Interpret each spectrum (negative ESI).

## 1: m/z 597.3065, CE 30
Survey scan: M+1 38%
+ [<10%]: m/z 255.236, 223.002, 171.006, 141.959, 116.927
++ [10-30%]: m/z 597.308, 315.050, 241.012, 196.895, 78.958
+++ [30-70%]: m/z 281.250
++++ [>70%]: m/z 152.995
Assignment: The ion is C27H50O12P-. RT 13.2 min.
Assigned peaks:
  152.995 = C3H6O5P-
  78.958 = O3P-

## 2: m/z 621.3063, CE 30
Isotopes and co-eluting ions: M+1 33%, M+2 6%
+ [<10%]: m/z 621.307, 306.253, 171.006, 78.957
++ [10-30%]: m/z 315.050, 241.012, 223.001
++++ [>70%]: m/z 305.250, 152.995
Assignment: The ion is C29H50O12P-. RT 13.0 min.
Assigned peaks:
  315.050 = C16H11O7-
  152.995 = C3H6O5P-
  78.957 = O3P-

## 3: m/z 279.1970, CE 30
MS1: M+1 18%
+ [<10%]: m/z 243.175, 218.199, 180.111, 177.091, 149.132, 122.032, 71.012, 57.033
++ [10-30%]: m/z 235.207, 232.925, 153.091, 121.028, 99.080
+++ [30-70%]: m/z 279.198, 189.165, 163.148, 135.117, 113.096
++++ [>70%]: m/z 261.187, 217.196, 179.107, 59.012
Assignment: Lipid FA 17:3;O (C17H28O3, [M-H]-), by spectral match. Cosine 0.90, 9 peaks. RT 13.1 min.
Assigned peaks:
  235.207 = C16H27O-
  217.196 = C16H25-
  189.165 = C14H21-
  179.107 = C11H15O2-
  163.148 = C12H19-
  135.117 = C10H15-
  113.096 = C7H13O-
  59.012 = C2H3O2-

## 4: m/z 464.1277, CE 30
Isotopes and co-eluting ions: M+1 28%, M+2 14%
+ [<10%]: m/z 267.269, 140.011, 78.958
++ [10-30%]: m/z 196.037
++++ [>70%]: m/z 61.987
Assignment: Unknown. RT 13.2 min.

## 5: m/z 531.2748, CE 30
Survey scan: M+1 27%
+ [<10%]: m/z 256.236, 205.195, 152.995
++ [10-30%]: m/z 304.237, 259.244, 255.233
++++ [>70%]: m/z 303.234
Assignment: Formula C26H45O9P ([M-H]-), rings plus double bonds: 5. No structure assigned. RT 13.1 min.
Assigned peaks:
  152.995 = C3H6O5P-

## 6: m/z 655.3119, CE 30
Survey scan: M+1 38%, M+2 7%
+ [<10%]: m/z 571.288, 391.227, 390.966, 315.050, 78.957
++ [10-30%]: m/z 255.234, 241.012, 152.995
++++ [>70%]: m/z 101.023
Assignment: No annotation. RT 13.4 min.

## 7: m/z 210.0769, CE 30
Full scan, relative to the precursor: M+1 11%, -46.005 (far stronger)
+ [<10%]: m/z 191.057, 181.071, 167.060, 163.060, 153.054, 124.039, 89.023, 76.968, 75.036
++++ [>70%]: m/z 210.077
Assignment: The ion is C10H12NO4-. Likely class: Carboxylic acids and derivatives. This ion alone may not settle the call. RT 13.3 min.
Assigned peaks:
  210.077 = C10H12NO4- precursor
  153.054 = C8H9O3-
  124.039 = C6H6NO2-
  89.023 = C3H5O3-

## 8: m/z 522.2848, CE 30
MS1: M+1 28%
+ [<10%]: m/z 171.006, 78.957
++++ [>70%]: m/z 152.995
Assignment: Lipid LPS 18:1 (C24H46NO9P, [M-H]-); chains and positions are not fixed. RT 13.2 min.
Assigned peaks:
  152.995 = C3H6O5P-
  78.957 = O3P-

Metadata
Organism: Mus musculus
Acquired on: Thermo Q Exactive Orbitrap
Material: kidney
Treatment: sham surgery
Time: day 21 after surgery
Method: negative mode
Strain: C57BL/6
Title: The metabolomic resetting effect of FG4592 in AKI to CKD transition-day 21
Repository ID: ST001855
